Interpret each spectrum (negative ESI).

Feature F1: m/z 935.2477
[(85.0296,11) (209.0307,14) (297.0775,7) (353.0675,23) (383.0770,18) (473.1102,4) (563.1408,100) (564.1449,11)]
The ion is C42H47O24-. Confidence 0.94. Energy setting: 27.5.
Annotated peaks: m/z 85.0296 C4H5O2- | m/z 209.0307 C6H9O8- | m/z 297.0775 C17H13O5- | m/z 353.0675 C19H13O7- | m/z 383.0770 C20H15O8- | m/z 473.1102 C23H21O11- | m/z 563.1408 C26H27O14-

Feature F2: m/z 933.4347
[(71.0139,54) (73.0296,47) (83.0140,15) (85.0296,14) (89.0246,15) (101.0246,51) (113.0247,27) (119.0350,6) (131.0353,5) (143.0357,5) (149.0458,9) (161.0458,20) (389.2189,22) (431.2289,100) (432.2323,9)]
Tentative composition C44H69O21-. Confidence 0.63. Energy setting: 27.5.
Annotated peaks: m/z 71.0139 C3H3O2- | m/z 73.0296 C3H5O2- | m/z 83.0140 C4H3O2- | m/z 85.0296 C4H5O2- | m/z 89.0246 C3H5O3- | m/z 101.0246 C4H5O3- | m/z 113.0247 C5H5O3- | m/z 119.0350 C4H7O4- | m/z 131.0353 C5H7O4- | m/z 143.0357 C6H7O4- | m/z 149.0458 C5H9O5- | m/z 161.0458 C6H9O5- | m/z 389.2189 C19H33O8- | m/z 431.2289 C21H35O9-

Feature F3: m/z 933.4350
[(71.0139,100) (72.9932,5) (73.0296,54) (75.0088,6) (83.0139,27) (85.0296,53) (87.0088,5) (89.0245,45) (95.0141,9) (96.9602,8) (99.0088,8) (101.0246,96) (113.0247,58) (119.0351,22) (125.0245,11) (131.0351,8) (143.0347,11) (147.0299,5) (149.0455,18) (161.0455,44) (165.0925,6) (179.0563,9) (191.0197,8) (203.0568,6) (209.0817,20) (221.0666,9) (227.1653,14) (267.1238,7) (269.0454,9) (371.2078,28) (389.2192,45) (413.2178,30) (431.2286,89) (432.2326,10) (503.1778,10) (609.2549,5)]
Tentative composition C44H69O21-. Confidence 0.63. Energy setting: 27.5.
Annotated peaks: m/z 71.0139 C3H3O2- | m/z 72.9932 C2HO3- | m/z 73.0296 C3H5O2- | m/z 75.0088 C2H3O3- | m/z 83.0139 C4H3O2- | m/z 85.0296 C4H5O2- | m/z 87.0088 C3H3O3- | m/z 89.0245 C3H5O3- | m/z 95.0141 C5H3O2- | m/z 99.0088 C4H3O3- | m/z 101.0246 C4H5O3- | m/z 113.0247 C5H5O3- | m/z 119.0351 C4H7O4- | m/z 125.0245 C6H5O3- | m/z 131.0351 C5H7O4- | m/z 143.0347 C6H7O4- | m/z 147.0299 C5H7O5- | m/z 149.0455 C5H9O5- | m/z 161.0455 C6H9O5- | m/z 165.0925 C10H13O2- | m/z 179.0563 C6H11O6- | m/z 191.0197 C6H7O7- | m/z 203.0568 C8H11O6- | m/z 209.0817 C11H13O4- | m/z 221.0666 C8H13O7- | m/z 227.1653 C13H23O3- | m/z 267.1238 C14H19O5- | m/z 269.0454 C15H9O5- | m/z 371.2078 C19H31O7- | m/z 389.2192 C19H33O8- | m/z 413.2178 C21H33O8- | m/z 431.2286 C21H35O9- | m/z 503.1778 C22H31O13- | m/z 609.2549 C30H41O13-

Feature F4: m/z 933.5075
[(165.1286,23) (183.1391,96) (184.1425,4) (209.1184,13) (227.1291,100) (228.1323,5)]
Unknown. Energy setting: 27.5.

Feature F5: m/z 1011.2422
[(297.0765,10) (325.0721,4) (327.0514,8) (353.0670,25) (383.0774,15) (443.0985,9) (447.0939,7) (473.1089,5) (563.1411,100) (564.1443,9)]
Unassigned. Energy setting: 27.5.

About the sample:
Source given for the study: Rhynchosia volubilis
Mass spectrometer: Q Exactive
Title: Reference metabolome of Rhynchosia volubilis, several tissues, redundant spectra removed
